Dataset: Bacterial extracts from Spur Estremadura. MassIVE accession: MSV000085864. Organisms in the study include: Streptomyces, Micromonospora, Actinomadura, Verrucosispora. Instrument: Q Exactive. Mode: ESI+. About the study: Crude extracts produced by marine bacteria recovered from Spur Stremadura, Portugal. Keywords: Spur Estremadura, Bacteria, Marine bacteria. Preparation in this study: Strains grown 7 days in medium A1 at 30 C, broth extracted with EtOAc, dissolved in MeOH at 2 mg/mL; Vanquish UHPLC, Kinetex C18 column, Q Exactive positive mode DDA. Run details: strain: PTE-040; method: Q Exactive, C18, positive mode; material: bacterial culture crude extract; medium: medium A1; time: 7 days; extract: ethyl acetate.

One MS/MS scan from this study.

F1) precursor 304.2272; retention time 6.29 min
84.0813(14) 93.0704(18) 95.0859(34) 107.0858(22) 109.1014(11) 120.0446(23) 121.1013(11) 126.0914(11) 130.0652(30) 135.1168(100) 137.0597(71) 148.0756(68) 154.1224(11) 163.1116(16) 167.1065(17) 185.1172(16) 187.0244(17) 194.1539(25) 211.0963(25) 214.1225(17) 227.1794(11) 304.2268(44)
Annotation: Ion formula C19H30NO2+; adduct and structure open.
Peak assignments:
  304.2268: precursor
  227.1794: C17H23+
  194.1539: C12H20NO+
  167.1065: C10H15O2+
  163.1116: C11H15O+
  154.1224: C9H16NO+
  148.0756: C9H10NO+
  137.0597: C8H9O2+
  135.1168: C10H15+
  130.0652: C9H8N+
  126.0914: C7H12NO+
  121.1013: C9H13+
  120.0446: C7H6NO+
  109.1014: C8H13+
  107.0858: C8H11+
  95.0859: C7H11+
  93.0704: C7H9+
  84.0813: C5H10N+
